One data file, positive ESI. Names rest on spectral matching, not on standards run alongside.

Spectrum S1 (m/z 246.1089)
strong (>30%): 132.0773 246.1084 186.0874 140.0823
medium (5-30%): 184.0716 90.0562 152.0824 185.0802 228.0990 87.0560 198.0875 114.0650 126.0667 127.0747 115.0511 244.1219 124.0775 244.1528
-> Best ion formula, uncertain: C9H16N3O5+. Confidence 0.54. Elutes at 0.3 min.
Chance of each structure for C9H15N3O5 [M+H]+: CN(CC(=O)O)C(=N)NCCCC(=O)C(=O)O (in silico), p=0.18; not listed, p=0.82
Peaks: 87.0560 C3H7N2O+; 90.0562 C3H8NO2+; 115.0511 C4H7N2O2+; 126.0667 C5H8N3O+; 132.0773 C4H10N3O2+; 140.0823 C6H10N3O+; 152.0824 C7H10N3O+; 184.0716 C7H10N3O3+; 185.0802 C7H11N3O3+•; 186.0874 C7H12N3O3+; 198.0875 C8H12N3O3+; 228.0990 C9H14N3O4+; 246.1084 C9H16N3O5+ precursor

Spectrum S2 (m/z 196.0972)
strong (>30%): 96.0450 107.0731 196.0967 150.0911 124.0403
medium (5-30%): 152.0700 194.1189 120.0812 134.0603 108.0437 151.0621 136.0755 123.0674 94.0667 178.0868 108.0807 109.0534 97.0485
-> The ion is C10H14NO3+. Confidence 0.99. Elutes at 0.3 min.
Peaks: 96.0450 C5H6NO+; 107.0731 C7H9N+•; 108.0807 C7H10N+; 109.0534 C6H7NO+•; 120.0812 C8H10N+; 123.0674 C7H9NO+•; 124.0403 C6H6NO2+; 134.0603 C8H8NO+; 136.0755 C8H10NO+; 150.0911 C9H12NO+; 178.0868 C10H12NO2+; 196.0967 C10H14NO3+ precursor

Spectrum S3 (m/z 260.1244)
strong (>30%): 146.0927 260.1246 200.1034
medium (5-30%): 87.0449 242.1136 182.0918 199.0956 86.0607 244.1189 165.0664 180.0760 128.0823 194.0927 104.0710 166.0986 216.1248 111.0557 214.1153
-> The ion is C10H18N3O5+. Confidence 0.98. Elutes at 0.3 min.
Peaks: 86.0607 C4H8NO+; 87.0449 C4H7O2+; 104.0710 C4H10NO2+; 111.0557 C5H7N2O+; 128.0823 C5H10N3O+; 146.0927 C5H12N3O2+; 165.0664 C8H9N2O2+; 166.0986 C8H12N3O+; 194.0927 C9H12N3O2+; 199.0956 C8H13N3O3+•; 200.1034 C8H14N3O3+; 242.1136 C10H16N3O4+; 260.1246 C10H18N3O5+ precursor

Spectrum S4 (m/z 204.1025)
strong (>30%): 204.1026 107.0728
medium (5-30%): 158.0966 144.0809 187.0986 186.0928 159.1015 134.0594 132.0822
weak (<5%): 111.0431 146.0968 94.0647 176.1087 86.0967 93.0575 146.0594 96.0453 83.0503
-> The ion is C12H14NO2+. Confidence 0.99. Elutes at 0.5 min.
Chance of each structure for C12H13NO2 [M+H]+: Cc1ccc(Cc2ccc(CO)o2)cn1 (in silico), p=0.11; not listed, p=0.89
Peaks: 83.0503 C5H7O+; 93.0575 C6H7N+•; 94.0647 C6H8N+; 96.0453 C5H6NO+; 107.0728 C7H9N+•; 144.0809 C10H10N+; 146.0968 C10H12N+; 158.0966 C11H12N+; 186.0928 C12H12NO+; 204.1026 C12H14NO2+ precursor

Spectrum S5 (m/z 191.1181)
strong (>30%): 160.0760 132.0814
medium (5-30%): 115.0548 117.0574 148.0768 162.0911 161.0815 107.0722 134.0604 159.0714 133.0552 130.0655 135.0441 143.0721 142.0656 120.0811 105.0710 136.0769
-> Ion C11H15N2O+, likely [M+H]+ of C11H14N2O; structure open. Likely class: Indoles and derivatives. Confidence 0.97. Elutes at 0.6 min.
Chance of each structure for C11H14N2O [M+H]+: N-Methylserotonin, CNCCc1c[nH]c2ccc(O)cc12, p=0.41; Norpsilocin, CNCCc1c[nH]c2cccc(O)c12, p=0.08; not listed, p=0.51
Peaks: 105.0710 C8H9+; 115.0548 C9H7+; 117.0574 C8H7N+•; 120.0811 C8H10N+; 130.0655 C9H8N+; 132.0814 C9H10N+; 134.0604 C8H8NO+; 136.0769 C8H10NO+; 142.0656 C10H8N+; 148.0768 C9H10NO+; 160.0760 C10H10NO+; 162.0911 C10H12NO+

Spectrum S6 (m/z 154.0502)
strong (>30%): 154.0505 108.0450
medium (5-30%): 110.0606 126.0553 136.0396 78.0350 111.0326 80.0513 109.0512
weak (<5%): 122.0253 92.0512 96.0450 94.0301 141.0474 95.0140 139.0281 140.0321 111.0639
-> Ion C7H8NO3+, likely [M+H]+ of C7H7NO3; structure open. Likely class: Pyridines and derivatives. Confidence 0.99. Elutes at 0.8 min.
Chance of each structure for C7H7NO3 [M+H]+: 1-Methyl-6-oxo-1,6-dihydropyridine-3-carboxylic acid, Cn1cc(C(=O)O)ccc1=O, p=0.19; not listed, p=0.81
Peaks: 78.0350 C5H4N+; 95.0140 C5H3O2+; 96.0450 C5H6NO+; 108.0450 C6H6NO+; 110.0606 C6H8NO+; 126.0553 C6H8NO2+; 136.0396 C7H6NO2+; 154.0505 C7H8NO3+ precursor

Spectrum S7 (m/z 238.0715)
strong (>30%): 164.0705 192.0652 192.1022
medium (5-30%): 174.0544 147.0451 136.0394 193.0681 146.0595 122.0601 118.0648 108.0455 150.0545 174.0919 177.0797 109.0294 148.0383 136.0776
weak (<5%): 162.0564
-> Ion C11H12NO5+, likely [M+H]+ of C11H11NO5; structure open. Confidence 0.92. Elutes at 1.0 min.
Peaks: 108.0455 C6H6NO+; 109.0294 C6H5O2+; 118.0648 C8H8N+; 122.0601 C7H8NO+; 136.0394 C7H6NO2+; 147.0451 C9H7O2+; 162.0564 C9H8NO2+; 164.0705 C9H10NO2+

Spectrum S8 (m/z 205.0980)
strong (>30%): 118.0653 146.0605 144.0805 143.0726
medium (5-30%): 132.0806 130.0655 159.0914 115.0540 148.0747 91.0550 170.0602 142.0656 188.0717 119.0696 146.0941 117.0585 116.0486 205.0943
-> Putatively Tryptophan (C11H12N2O2, [M+H]+): NC(Cc1c[nH]c2ccccc12)C(=O)O. Class: Organoheterocyclic compounds / Indoles and derivatives. Elutes at 1.3 min.
Peaks: 91.0550 C7H7+; 115.0540 C9H7+; 118.0653 C8H8N+ from *c1c[nH]c2ccccc12; 130.0655 C9H8N+ indolylmethyl (quinolinium); 132.0806 C9H10N+ from *Cc1c[nH]c2ccccc12; 142.0656 C10H8N+; 143.0726 C10H9N+•; 144.0805 C10H10N+; 146.0605 C9H8NO+; 159.0914 C10H11N2+ tryptophan immonium; 170.0602 C11H8NO+; 188.0717 C11H10NO2+

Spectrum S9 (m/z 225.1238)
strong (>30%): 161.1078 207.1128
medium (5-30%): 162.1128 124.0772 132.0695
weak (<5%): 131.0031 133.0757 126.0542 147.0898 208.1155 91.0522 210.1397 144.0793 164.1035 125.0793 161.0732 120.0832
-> Ion C11H17N2O3+, likely [M+H]+ of C11H16N2O3; structure open. Confidence 0.97. Elutes at 1.5 min.
Peaks: 161.1078 C10H13N2+; 207.1128 C11H15N2O2+

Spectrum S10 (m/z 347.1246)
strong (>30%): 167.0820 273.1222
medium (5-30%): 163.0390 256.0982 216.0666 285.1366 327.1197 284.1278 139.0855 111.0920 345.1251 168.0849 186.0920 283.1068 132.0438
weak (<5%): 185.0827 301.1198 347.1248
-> Ion C17H19N2O6+, likely [M+H]+ of C17H18N2O6; structure open. Confidence 0.92. Elutes at 1.5 min.
Peaks: 111.0920 C6H11N2+; 163.0390 C9H7O3+; 167.0820 C8H11N2O2+; 186.0920 C12H12NO+; 216.0666 C12H10NO3+; 256.0982 C15H14NO3+; 301.1198 C16H17N2O4+; 347.1248 C17H19N2O6+ precursor

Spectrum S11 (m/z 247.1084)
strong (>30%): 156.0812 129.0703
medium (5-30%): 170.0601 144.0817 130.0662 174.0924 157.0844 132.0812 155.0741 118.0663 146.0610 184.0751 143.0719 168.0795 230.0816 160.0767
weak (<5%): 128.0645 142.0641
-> Ion C13H15N2O3+, likely [M+H]+ of C13H14N2O3; structure open. Confidence 0.97. Elutes at 1.9 min.
Chance of each structure for C13H14N2O3 [M+H]+: O=C(O)C1Cc2c([nH]c3ccccc23)C(CO)N1, p=0.38; 3-(2-acetyl-1H-indol-3-yl)-2-aminopropanoic acid, CC(=O)c1[nH]c2ccccc2c1CC(N)C(=O)O, p=0.04; 3-(3-acetylindol-3-yl)-2-aminopropanoic acid, CC(=O)C1(CC(N)C(=O)O)C=Nc2ccccc21, p=0.03; not listed, p=0.55
Peaks: 118.0663 C8H8N+; 129.0703 C10H9+; 130.0662 C9H8N+; 132.0812 C9H10N+; 144.0817 C10H10N+; 146.0610 C9H8NO+; 156.0812 C11H10N+; 160.0767 C10H10NO+; 170.0601 C11H8NO+; 174.0924 C11H12NO+; 230.0816 C13H12NO3+

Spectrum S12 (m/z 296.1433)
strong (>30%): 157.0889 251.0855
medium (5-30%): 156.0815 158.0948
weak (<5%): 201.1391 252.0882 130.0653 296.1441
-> [M+H]+, C14H21N3O2S, C(c1ccc2[nH]cc(CCN(C)C)c2c1)S(=O)(=O)NC, sumatriptan [level 2]. Compound class: Indoles and derivatives. Elutes at 2.2 min.
Peaks: 130.0653 C9H8N+ indolylmethyl (quinolinium); 156.0815 C11H10N+; 157.0889 C11H11N+•; 201.1391 C13H17N2+ from *Cc1ccc2[nH]cc(CCN(C)C)c2c1; 251.0855 C12H15N2O2S+; 296.1441 C14H22N3O2S+ precursor

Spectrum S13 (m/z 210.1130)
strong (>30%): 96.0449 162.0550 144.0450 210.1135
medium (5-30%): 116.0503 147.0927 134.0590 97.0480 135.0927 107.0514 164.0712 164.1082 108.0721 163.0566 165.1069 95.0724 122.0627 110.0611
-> The ion is C11H16NO3+. Confidence 0.99. Elutes at 2.2 min.
Peaks: 96.0449 C5H6NO+; 110.0611 C6H8NO+; 116.0503 C8H6N+; 144.0450 C9H6NO+; 162.0550 C9H8NO2+; 164.0712 C9H10NO2+; 164.1082 C10H14NO+; 210.1135 C11H16NO3+ precursor

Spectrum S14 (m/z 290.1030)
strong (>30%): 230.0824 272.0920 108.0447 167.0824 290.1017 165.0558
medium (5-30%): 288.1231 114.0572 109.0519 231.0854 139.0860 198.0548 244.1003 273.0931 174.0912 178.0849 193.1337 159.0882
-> The ion is C15H16NO5+. Confidence 0.93. Elutes at 2.2 min.
Peaks: 108.0447 C6H6NO+; 109.0519 C6H7NO+•; 165.0558 C9H9O3+; 174.0912 C11H12NO+; 198.0548 C12H8NO2+; 230.0824 C13H12NO3+; 272.0920 C15H14NO4+; 290.1017 C15H16NO5+ precursor

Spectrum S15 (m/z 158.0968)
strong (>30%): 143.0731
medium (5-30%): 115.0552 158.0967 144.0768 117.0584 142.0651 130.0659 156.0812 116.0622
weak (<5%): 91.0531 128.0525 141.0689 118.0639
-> The ion is C11H12N+. Possibly formed in the source. Confidence 1.00. Elutes at 2.3 min.
Peaks: 115.0552 C9H7+; 117.0584 C8H7N+•; 130.0659 C9H8N+; 142.0651 C10H8N+; 143.0731 C10H9N+•; 158.0967 C11H12N+ precursor

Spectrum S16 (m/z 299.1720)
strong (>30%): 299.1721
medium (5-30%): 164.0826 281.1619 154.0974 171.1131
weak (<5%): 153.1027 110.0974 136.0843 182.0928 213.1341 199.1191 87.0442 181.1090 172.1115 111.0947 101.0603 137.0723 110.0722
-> Formula C13H22N4O4 ([M+H]+), rings plus double bonds: 5. No structure assigned. Elutes at 2.3 min.
Peaks: 87.0442 C4H7O2+; 101.0603 C5H9O2+; 110.0722 C5H8N3+; 110.0974 C7H12N+; 137.0723 C7H9N2O+; 153.1027 C8H13N2O+; 154.0974 C7H12N3O+; 164.0826 C8H10N3O+; 171.1131 C8H15N2O2+; 181.1090 C8H13N4O+; 182.0928 C8H12N3O2+; 199.1191 C8H15N4O2+; 281.1619 C13H21N4O3+; 299.1721 C13H23N4O4+ precursor

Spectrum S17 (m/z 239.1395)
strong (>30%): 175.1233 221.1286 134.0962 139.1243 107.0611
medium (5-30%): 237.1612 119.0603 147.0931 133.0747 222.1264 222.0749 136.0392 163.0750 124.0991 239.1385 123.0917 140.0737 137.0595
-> The ion is C12H19N2O3+. Confidence 0.92. Elutes at 2.4 min.
Peaks: 107.0611 C6H7N2+; 119.0603 C7H7N2+; 123.0917 C7H11N2+; 134.0962 C9H12N+; 136.0392 C7H6NO2+; 137.0595 C8H9O2+; 139.1243 C8H15N2+; 147.0931 C9H11N2+; 163.0750 C10H11O2+; 175.1233 C11H15N2+; 221.1286 C12H17N2O2+; 239.1385 C12H19N2O3+ precursor

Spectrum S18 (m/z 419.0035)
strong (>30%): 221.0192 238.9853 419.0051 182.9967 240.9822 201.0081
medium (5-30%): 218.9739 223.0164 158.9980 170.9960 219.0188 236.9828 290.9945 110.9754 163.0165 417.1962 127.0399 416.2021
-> The ion is C12H19Cl3NaO8+. Likely class: Organooxygen compounds. Confidence 0.90. Elutes at 2.4 min.
Peaks: 127.0399 C6H7O3+; 221.0192 C6H11ClNaO5+; 223.0164 C11H8ClO3+; 238.9853 C6H10Cl2NaO4+; 240.9822 C11H7Cl2O2+; 419.0051 C12H19Cl3NaO8+ precursor

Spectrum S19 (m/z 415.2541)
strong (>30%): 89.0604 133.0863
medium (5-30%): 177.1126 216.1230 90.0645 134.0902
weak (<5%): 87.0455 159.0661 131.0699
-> Tentative: Nonaethylene glycol (C18H38O10, [M+H]+), OCCOCCOCCOCCOCCOCCOCCOCCOCCO, or a close isomer. Belongs to Organic oxygen compounds / Organooxygen compounds. Elutes at 2.5 min.
Peaks: 89.0604 C4H9O2+; 131.0699 C6H11O3+; 133.0863 C6H13O3+; 177.1126 C8H17O4+

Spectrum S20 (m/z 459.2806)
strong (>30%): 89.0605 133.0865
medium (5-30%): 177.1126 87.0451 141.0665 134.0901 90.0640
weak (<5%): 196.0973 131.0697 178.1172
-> Level 3: C20H42O11 | [M+H]+ | decaethylene glycol or isomer | OCCOCCOCCOCCOCCOCCOCCOCCOCCOCCO. Compound class: Organooxygen compounds. Elutes at 2.5 min.
Peaks: 87.0451 C4H7O2+; 89.0605 C4H9O2+; 133.0865 C6H13O3+; 177.1126 C8H17O4+

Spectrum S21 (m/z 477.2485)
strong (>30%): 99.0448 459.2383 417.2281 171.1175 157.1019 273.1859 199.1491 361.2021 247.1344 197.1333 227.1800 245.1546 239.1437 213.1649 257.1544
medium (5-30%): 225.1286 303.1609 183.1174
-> Ion C26H37O8+, likely [M+H]+ of C26H36O8; structure open. Confidence 0.77. Elutes at 2.8 min.
Peaks: 99.0448 C5H7O2+; 157.1019 C12H13+; 171.1175 C13H15+; 183.1174 C14H15+; 197.1333 C15H17+; 199.1491 C15H19+; 213.1649 C16H21+; 225.1286 C16H17O+; 227.1800 C17H23+; 239.1437 C17H19O+; 245.1546 C16H21O2+; 247.1344 C15H19O3+; 257.1544 C17H21O2+; 273.1859 C18H25O2+; 303.1609 C18H23O4+; 361.2021 C21H29O5+; 417.2281 C24H33O6+; 459.2383 C26H35O7+

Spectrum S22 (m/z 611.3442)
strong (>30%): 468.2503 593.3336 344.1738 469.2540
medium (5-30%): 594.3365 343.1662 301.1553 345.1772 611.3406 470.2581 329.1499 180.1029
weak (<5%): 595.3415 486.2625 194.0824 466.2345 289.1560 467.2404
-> Ion C33H47N4O7+, likely [M+H]+ of C33H46N4O7; structure open. Likely class: Tetrapyrroles and derivatives. Confidence 0.99. Elutes at 2.8 min.
Chance of each structure for C33H46N4O7 [M+H]+: CCC1C(C=C2NC(Cc3[nH]c(CC4NC(=O)C(C(C)O)=C4C)c(C)c3CCC(=O)O)=C(CCC(=O)O)C2C)NC(=O)C1C, p=0.06; CC=C1C(O)NC(Cc2[nH]c(C=c3[nH]c(=C(O)C4NC(=O)C(C)C4CC)c(C)c3CCC(=O)O)c(CCC(=O)O)c2C)C1C, p=0.06; not listed, p=0.88
Peaks: 180.1029 C10H14NO2+; 301.1553 C17H21N2O3+; 329.1499 C18H21N2O4+; 343.1662 C19H23N2O4+; 344.1738 C19H24N2O4+•; 468.2503 C26H34N3O5+; 486.2625 C26H36N3O6+; 593.3336 C33H45N4O6+; 611.3406 C33H47N4O7+ precursor

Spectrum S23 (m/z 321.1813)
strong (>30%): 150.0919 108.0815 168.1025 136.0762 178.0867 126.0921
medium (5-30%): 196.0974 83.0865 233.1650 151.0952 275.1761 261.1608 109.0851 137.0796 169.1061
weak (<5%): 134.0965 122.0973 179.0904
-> The ion is C17H25N2O4+. Confidence 1.00. Elutes at 2.9 min.
Peaks: 83.0865 C6H11+; 108.0815 C7H10N+; 126.0921 C7H12NO+; 134.0965 C9H12N+; 136.0762 C8H10NO+; 150.0919 C9H12NO+; 168.1025 C9H14NO2+; 178.0867 C10H12NO2+; 196.0974 C10H14NO3+; 233.1650 C14H21N2O+; 261.1608 C15H21N2O2+; 275.1761 C16H23N2O2+

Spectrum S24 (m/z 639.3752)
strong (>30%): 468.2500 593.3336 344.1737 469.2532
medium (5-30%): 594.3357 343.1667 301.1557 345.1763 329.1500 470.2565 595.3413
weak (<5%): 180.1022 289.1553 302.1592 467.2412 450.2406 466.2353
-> Ion C35H51N4O7+, likely [M+H]+ of C35H50N4O7; structure open. Likely class: Tetrapyrroles and derivatives. Confidence 0.93. Elutes at 3.0 min.
Peaks: 301.1557 C17H21N2O3+; 329.1500 C18H21N2O4+; 343.1667 C19H23N2O4+; 344.1737 C19H24N2O4+•; 468.2500 C26H34N3O5+; 593.3336 C33H45N4O6+

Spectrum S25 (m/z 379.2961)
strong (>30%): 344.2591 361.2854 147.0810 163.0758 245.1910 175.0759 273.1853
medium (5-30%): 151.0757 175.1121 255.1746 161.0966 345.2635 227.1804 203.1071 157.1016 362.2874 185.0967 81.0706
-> Best ion formula, uncertain: C22H39N2O3+. Confidence 0.54. Elutes at 3.3 min.
Peaks: 81.0706 C6H9+; 147.0810 C10H11O+; 151.0757 C9H11O2+; 157.1016 C12H13+; 161.0966 C11H13O+; 163.0758 C10H11O2+; 175.0759 C11H11O2+; 175.1121 C12H15O+; 185.0967 C13H13O+; 203.1071 C13H15O2+; 245.1910 C17H25O+; 344.2591 C22H34NO2+; 361.2854 C22H37N2O2+

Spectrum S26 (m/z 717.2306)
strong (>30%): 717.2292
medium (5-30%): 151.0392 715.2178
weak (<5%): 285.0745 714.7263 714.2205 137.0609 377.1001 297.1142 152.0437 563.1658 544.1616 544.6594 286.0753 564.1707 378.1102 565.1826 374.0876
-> The ion is C40H38NaO11+. Another ion of the same compound would help confirm this. Confidence 0.93. Elutes at 3.5 min.
Peaks: 137.0609 C8H9O2+; 151.0392 C8H7O3+; 285.0745 C14H14NaO5+; 297.1142 C18H17O4+; 377.1001 C20H18NaO6+; 717.2292 C40H38NaO11+ precursor

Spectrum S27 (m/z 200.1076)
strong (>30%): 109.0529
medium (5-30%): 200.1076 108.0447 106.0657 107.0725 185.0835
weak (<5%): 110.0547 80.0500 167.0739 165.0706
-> Ion C13H14NO+, likely [M+H]+ of C13H13NO; structure open. Likely class: Benzene and substituted derivatives. Confidence 0.99. Elutes at 3.6 min.
Peaks: 106.0657 C7H8N+; 107.0725 C7H9N+•; 108.0447 C6H6NO+; 109.0529 C6H7NO+•; 200.1076 C13H14NO+ precursor

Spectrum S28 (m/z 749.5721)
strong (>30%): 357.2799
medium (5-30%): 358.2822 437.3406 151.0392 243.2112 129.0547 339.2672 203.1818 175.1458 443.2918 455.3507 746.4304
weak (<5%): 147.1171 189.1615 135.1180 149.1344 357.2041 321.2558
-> The ion is C48H77O6+. Confidence 0.92. Elutes at 3.9 min.
Peaks: 129.0547 C6H9O3+; 135.1180 C10H15+; 147.1171 C11H15+; 151.0392 C8H7O3+; 243.2112 C18H27+; 357.2799 C24H37O2+

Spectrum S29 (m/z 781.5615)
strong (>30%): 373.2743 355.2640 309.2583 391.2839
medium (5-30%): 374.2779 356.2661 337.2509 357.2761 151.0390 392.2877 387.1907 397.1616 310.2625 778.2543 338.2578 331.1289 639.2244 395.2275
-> The ion is C48H77O8+. Likely class: Steroids and steroid derivatives. Confidence 1.00. Elutes at 4.0 min.
Peaks: 151.0390 C8H7O3+; 309.2583 C23H33+; 355.2640 C24H35O2+; 373.2743 C24H37O3+
